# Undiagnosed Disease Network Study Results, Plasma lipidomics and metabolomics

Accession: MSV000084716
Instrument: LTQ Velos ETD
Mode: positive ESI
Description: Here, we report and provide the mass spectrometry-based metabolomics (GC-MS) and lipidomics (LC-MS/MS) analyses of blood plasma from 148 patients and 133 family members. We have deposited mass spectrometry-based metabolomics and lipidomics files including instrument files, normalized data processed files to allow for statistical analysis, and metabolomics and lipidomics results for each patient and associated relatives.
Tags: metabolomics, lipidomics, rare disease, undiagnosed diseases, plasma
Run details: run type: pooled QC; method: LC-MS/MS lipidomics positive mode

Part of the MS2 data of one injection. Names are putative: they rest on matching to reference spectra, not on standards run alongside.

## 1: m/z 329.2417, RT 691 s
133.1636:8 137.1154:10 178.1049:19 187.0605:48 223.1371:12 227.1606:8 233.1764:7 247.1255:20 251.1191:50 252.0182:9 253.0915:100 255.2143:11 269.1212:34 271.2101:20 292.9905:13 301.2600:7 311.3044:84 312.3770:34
Unknown.

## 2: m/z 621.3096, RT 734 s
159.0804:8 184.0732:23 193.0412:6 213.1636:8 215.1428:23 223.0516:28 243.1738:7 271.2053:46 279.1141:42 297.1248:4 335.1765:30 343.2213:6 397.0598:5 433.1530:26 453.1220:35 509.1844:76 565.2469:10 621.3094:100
Ion C33H51O7P2+, likely [M+H]+ of C33H50O7P2; structure open.
Fragment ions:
  159.0804: C11H11O+
  184.0732: C9H12O4+•
  213.1636: C16H21+
  215.1428: C15H19O+
  223.0516: C11H12O3P+
  243.1738: C17H23O+
  271.2053: C19H27O+
  279.1141: C15H20O3P+
  297.1248: C15H22O4P+
  335.1765: C19H28O3P+
  397.0598: C17H19O7P2+
  433.1530: C19H31O7P2+
  453.1220: C21H27O7P2+
  509.1844: C25H35O7P2+
  565.2469: C29H43O7P2+ (loss of C4H8)
  621.3094: C33H51O7P2+ precursor
Structure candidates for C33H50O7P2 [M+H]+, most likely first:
  CC(C)(C)c1ccc(OP2OCC3(CO2)COP(=O)(Oc2ccc(C(C)(C)C)cc2C(C)(C)C)OC3)c(C(C)(C)C)c1: 0.30
  CC(C)(C)c1ccc(OP2(=O)OCC3(CO2)COP(=O)(c2ccc(C(C)(C)C)cc2C(C)(C)C)OC3)c(C(C)(C)C)c1 (in silico): 0.04
  none of these: 0.66

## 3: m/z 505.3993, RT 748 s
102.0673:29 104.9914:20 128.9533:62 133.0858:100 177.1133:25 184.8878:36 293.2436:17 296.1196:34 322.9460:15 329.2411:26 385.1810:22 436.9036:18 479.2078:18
Unassigned.

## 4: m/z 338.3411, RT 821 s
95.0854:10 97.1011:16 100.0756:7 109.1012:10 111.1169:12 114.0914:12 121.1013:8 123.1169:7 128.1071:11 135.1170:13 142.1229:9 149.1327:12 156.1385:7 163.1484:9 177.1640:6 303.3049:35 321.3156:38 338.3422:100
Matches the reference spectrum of FA 22:1 amide: C22H43NO, ion [M+H]+. Class: fatty acid amide.
Fragment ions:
  97.1011: C7H13+
  109.1012: C8H13+
  111.1169: C8H15+
  114.0914: C6H12NO+
  121.1013: C9H13+
  123.1169: C9H15+
  128.1071: C7H14NO+
  135.1170: C10H15+
  142.1229: C8H16NO+
  149.1327: C11H17+
  156.1385: C9H18NO+
  163.1484: C12H19+
  177.1640: C13H21+
  303.3049: C22H39+ (loss of H2O + NH3)
  321.3156: C22H41O+ (loss of NH3)
  338.3422: C22H44NO+ precursor

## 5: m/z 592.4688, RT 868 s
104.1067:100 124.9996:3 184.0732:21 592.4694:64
Lipid LPC O-24:1 (C32H66NO6P, [M+H]+); chains and positions are not fixed.
Fragment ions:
  104.1067: C5H14NO+
  184.0732: C5H15NO4P+
  592.4694: C32H67NO6P+ precursor

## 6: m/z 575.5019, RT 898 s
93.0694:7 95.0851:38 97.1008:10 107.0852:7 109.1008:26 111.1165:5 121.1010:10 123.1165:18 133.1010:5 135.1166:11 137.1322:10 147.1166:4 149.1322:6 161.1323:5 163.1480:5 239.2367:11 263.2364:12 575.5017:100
The ion is C37H67O4+. Class: Glycerolipids.
Fragment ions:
  93.0694: C7H9+
  95.0851: C7H11+
  97.1008: C7H13+
  107.0852: C8H11+
  109.1008: C8H13+
  111.1165: C8H15+
  121.1010: C9H13+
  123.1165: C9H15+
  133.1010: C10H13+
  135.1166: C10H15+
  137.1322: C10H17+
  147.1166: C11H15+
  149.1322: C11H17+
  161.1323: C12H17+
  163.1480: C12H19+
  239.2367: C16H31O+
  263.2364: C18H31O+
  575.5017: C37H67O4+ precursor

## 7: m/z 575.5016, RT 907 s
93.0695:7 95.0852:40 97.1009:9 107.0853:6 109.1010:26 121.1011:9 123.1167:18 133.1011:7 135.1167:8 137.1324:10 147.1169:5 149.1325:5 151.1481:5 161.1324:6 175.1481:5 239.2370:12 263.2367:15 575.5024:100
The ion is C37H67O4+. Class: Glycerolipids.
Fragment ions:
  93.0695: C7H9+
  95.0852: C7H11+
  97.1009: C7H13+
  107.0853: C8H11+
  109.1010: C8H13+
  121.1011: C9H13+
  123.1167: C9H15+
  133.1011: C10H13+
  135.1167: C10H15+
  137.1324: C10H17+
  147.1169: C11H15+
  149.1325: C11H17+
  151.1481: C11H19+
  161.1324: C12H17+
  175.1481: C13H19+
  239.2370: C16H31O+
  263.2367: C18H31O+
  575.5024: C37H67O4+ precursor

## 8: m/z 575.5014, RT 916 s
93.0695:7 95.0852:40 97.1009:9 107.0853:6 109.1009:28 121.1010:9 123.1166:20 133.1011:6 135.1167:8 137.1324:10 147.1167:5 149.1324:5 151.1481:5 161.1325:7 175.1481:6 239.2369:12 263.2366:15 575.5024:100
The ion is C37H67O4+. Class: Glycerolipids.
Fragment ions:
  93.0695: C7H9+
  95.0852: C7H11+
  97.1009: C7H13+
  107.0853: C8H11+
  109.1009: C8H13+
  121.1010: C9H13+
  123.1166: C9H15+
  133.1011: C10H13+
  135.1167: C10H15+
  137.1324: C10H17+
  147.1167: C11H15+
  149.1324: C11H17+
  151.1481: C11H19+
  161.1325: C12H17+
  175.1481: C13H19+
  239.2369: C16H31O+
  263.2366: C18H31O+
  575.5024: C37H67O4+ precursor

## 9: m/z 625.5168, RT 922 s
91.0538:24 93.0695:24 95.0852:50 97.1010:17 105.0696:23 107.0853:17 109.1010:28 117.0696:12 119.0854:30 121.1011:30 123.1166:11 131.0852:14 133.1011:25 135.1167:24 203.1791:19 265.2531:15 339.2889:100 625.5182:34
Ion C41H69O4+, likely [M+H-H2O]+ of C41H70O5; structure open. Class: Glycerolipids.
Fragment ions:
  91.0538: C7H7+
  93.0695: C7H9+
  95.0852: C7H11+
  97.1010: C7H13+
  105.0696: C8H9+
  107.0853: C8H11+
  109.1010: C8H13+
  117.0696: C9H9+
  119.0854: C9H11+
  121.1011: C9H13+
  123.1166: C9H15+
  131.0852: C10H11+
  133.1011: C10H13+
  135.1167: C10H15+
  203.1791: C15H23+
  265.2531: C18H33O+
  339.2889: C21H39O3+
  625.5182: C41H69O4+ precursor

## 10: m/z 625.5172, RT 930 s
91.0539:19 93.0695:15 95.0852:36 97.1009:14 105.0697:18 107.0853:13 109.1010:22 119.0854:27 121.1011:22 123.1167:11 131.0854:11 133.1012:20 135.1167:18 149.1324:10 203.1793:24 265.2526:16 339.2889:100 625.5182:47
Ion C41H69O4+, likely [M+H-H2O]+ of C41H70O5; structure open. Class: Glycerolipids.
Fragment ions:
  91.0539: C7H7+
  93.0695: C7H9+
  95.0852: C7H11+
  97.1009: C7H13+
  105.0697: C8H9+
  107.0853: C8H11+
  109.1010: C8H13+
  119.0854: C9H11+
  121.1011: C9H13+
  123.1167: C9H15+
  131.0854: C10H11+
  133.1012: C10H13+
  135.1167: C10H15+
  149.1324: C11H17+
  203.1793: C15H23+
  265.2526: C18H33O+
  339.2889: C21H39O3+
  625.5182: C41H69O4+ precursor

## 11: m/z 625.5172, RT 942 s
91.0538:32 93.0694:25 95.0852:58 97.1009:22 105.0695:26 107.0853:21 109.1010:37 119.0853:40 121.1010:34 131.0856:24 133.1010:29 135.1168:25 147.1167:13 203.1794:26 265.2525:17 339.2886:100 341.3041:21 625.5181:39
Ion C41H69O4+, likely [M+H-H2O]+ of C41H70O5; structure open. Class: Glycerolipids.
Fragment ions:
  91.0538: C7H7+
  93.0694: C7H9+
  95.0852: C7H11+
  97.1009: C7H13+
  105.0695: C8H9+
  107.0853: C8H11+
  109.1010: C8H13+
  119.0853: C9H11+
  121.1010: C9H13+
  131.0856: C10H11+
  133.1010: C10H13+
  135.1168: C10H15+
  147.1167: C11H15+
  203.1794: C15H23+
  265.2525: C18H33O+
  339.2886: C21H39O3+
  341.3041: C21H41O3+
  625.5181: C41H69O4+ precursor

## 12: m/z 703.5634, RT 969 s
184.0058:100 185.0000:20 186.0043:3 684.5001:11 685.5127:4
No annotation.

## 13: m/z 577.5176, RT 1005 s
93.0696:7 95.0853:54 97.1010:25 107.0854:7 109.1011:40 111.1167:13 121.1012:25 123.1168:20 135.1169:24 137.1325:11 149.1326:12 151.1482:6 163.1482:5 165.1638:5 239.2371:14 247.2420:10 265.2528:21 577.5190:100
The ion is C37H69O4+. Class: Glycerolipids.
Fragment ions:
  93.0696: C7H9+
  95.0853: C7H11+
  97.1010: C7H13+
  107.0854: C8H11+
  109.1011: C8H13+
  111.1167: C8H15+
  121.1012: C9H13+
  123.1168: C9H15+
  135.1169: C10H15+
  137.1325: C10H17+
  149.1326: C11H17+
  151.1482: C11H19+
  163.1482: C12H19+
  165.1638: C12H21+
  239.2371: C16H31O+
  247.2420: C18H31+
  265.2528: C18H33O+
  577.5190: C37H69O4+ precursor

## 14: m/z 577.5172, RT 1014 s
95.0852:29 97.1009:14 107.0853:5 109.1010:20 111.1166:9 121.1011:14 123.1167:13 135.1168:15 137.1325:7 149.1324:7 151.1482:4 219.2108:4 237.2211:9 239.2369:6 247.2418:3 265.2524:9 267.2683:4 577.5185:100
The ion is C37H69O4+. Class: Glycerolipids.
Fragment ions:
  95.0852: C7H11+
  97.1009: C7H13+
  107.0853: C8H11+
  109.1010: C8H13+
  111.1166: C8H15+
  121.1011: C9H13+
  123.1167: C9H15+
  135.1168: C10H15+
  137.1325: C10H17+
  149.1324: C11H17+
  151.1482: C11H19+
  219.2108: C16H27+
  237.2211: C16H29O+
  239.2369: C16H31O+
  247.2418: C18H31+
  265.2524: C18H33O+
  267.2683: C18H35O+
  577.5185: C37H69O4+ precursor

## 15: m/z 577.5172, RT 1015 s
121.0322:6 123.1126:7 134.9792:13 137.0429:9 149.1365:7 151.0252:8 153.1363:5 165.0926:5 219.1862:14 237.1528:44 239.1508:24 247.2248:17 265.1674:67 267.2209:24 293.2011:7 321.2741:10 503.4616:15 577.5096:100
No annotation.

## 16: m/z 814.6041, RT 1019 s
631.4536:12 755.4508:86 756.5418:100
No annotation.

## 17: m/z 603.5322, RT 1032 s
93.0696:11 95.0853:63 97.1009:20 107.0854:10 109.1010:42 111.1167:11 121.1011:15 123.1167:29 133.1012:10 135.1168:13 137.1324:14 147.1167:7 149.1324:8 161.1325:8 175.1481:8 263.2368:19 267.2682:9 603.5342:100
Ion C39H71O4+, likely [M+H-H2O]+ of C39H72O5; structure open. Class: Glycerolipids.
Fragment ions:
  93.0696: C7H9+
  95.0853: C7H11+
  97.1009: C7H13+
  107.0854: C8H11+
  109.1010: C8H13+
  111.1167: C8H15+
  121.1011: C9H13+
  123.1167: C9H15+
  133.1012: C10H13+
  135.1168: C10H15+
  137.1324: C10H17+
  147.1167: C11H15+
  149.1324: C11H17+
  161.1325: C12H17+
  175.1481: C13H19+
  263.2368: C18H31O+
  267.2682: C18H35O+
  603.5342: C39H71O4+ precursor

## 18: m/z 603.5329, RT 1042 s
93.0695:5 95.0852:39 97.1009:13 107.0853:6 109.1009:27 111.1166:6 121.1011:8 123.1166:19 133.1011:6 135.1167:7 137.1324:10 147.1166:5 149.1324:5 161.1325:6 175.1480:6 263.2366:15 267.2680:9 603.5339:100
Ion C39H71O4+, likely [M+H-H2O]+ of C39H72O5; structure open. Class: Glycerolipids.
Fragment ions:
  93.0695: C7H9+
  95.0852: C7H11+
  97.1009: C7H13+
  107.0853: C8H11+
  109.1009: C8H13+
  111.1166: C8H15+
  121.1011: C9H13+
  123.1166: C9H15+
  133.1011: C10H13+
  135.1167: C10H15+
  137.1324: C10H17+
  147.1166: C11H15+
  149.1324: C11H17+
  161.1325: C12H17+
  175.1480: C13H19+
  263.2366: C18H31O+
  267.2680: C18H35O+
  603.5339: C39H71O4+ precursor

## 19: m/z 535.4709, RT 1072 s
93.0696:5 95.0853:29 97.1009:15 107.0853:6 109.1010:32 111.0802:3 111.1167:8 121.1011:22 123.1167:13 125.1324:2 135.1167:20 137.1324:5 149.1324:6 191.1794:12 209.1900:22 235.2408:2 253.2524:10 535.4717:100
The ion is C34H63O4+. Class: Glycerolipids.
Fragment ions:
  93.0696: C7H9+
  95.0853: C7H11+
  97.1009: C7H13+
  107.0853: C8H11+
  109.1010: C8H13+
  111.0802: C7H11O+
  111.1167: C8H15+
  121.1011: C9H13+
  123.1167: C9H15+
  125.1324: C9H17+
  135.1167: C10H15+
  137.1324: C10H17+
  149.1324: C11H17+
  191.1794: C14H23+
  209.1900: C14H25O+
  235.2408: C17H31+
  253.2524: C17H33O+
  535.4717: C34H63O4+ precursor

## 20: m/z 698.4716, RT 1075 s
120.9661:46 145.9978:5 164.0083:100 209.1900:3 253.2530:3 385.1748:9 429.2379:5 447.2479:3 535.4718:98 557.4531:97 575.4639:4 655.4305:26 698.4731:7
Ion C36H70NNaO8P+, likely [M+Na]+ of C36H70NO8P; structure open. Class: Glycerophospholipids.
Fragment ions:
  145.9978: C2H6NNaO3P+
  164.0083: C2H8NNaO4P+
  385.1748: C17H31NaO6P+
  557.4531: C34H62NaO4+
  655.4305: C34H65NaO8P+ (loss of C2H5N)
  698.4731: C36H70NNaO8P+ precursor

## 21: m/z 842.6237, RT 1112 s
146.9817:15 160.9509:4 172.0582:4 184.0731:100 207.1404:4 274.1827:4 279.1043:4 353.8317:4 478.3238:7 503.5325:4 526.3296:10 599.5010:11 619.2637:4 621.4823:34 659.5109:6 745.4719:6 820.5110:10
Unassigned.

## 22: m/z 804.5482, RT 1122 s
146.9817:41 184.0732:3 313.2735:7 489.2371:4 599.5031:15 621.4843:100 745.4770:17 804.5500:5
Ion C44H80NNaO8P+, likely [M+Na]+ of C44H80NO8P; structure open.
Fragment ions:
  146.9817: C2H5NaO4P+
  313.2735: C19H37O3+
  489.2371: C25H39NaO6P+
  745.4770: C41H71NaO8P+ (loss of C3H9N)
  804.5500: C44H80NNaO8P+ precursor

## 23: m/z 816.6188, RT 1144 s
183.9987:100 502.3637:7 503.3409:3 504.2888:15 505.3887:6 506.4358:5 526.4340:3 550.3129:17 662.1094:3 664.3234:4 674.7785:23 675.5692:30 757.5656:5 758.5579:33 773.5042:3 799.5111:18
No annotation.

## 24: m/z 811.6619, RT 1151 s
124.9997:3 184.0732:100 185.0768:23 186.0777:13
[M+H]+ of SM 42:3;O2, C47H91N2O6P (rule-based lipid annotation). Only the total of carbons and double bonds is known.
Fragment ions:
  184.0732: C5H15NO4P+

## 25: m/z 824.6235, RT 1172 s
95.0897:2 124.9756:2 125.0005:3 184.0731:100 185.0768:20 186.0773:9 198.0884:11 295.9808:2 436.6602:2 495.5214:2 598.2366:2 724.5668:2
Unassigned.

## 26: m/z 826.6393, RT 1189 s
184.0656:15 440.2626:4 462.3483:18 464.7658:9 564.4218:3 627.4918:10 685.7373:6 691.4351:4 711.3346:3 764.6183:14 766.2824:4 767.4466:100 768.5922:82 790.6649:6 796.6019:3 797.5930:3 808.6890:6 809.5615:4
Unknown.

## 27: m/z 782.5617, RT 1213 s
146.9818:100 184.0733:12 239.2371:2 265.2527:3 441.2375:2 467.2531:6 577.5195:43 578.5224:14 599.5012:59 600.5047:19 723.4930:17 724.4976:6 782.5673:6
Lipid PC 34:1 (C42H82NO8P, [M+Na]+); chains and positions are not fixed.
Fragment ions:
  146.9818: C2H5NaO4P+
  467.2531: C23H41NaO6P+
  577.5195: C37H69O4+
  723.4930: C39H73NaO8P+ (loss of C3H9N)
  782.5673: C42H82NNaO8P+ precursor

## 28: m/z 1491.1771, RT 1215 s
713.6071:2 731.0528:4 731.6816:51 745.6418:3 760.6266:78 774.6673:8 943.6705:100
Unassigned.

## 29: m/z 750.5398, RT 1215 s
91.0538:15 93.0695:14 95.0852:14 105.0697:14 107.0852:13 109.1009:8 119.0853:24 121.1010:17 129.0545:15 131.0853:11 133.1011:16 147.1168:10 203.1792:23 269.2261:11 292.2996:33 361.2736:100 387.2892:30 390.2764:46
The ion is C43H77NO7P+.
Fragment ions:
  91.0538: C7H7+
  93.0695: C7H9+
  95.0852: C7H11+
  105.0697: C8H9+
  107.0852: C8H11+
  109.1009: C8H13+
  119.0853: C9H11+
  121.1010: C9H13+
  129.0545: C6H9O3+
  131.0853: C10H11+
  133.1011: C10H13+
  147.1168: C11H15+
  203.1792: C15H23+
  269.2261: C20H29+
  292.2996: C20H38N+
  361.2736: C23H37O3+
  387.2892: C25H39O3+
  390.2764: C20H41NO4P+
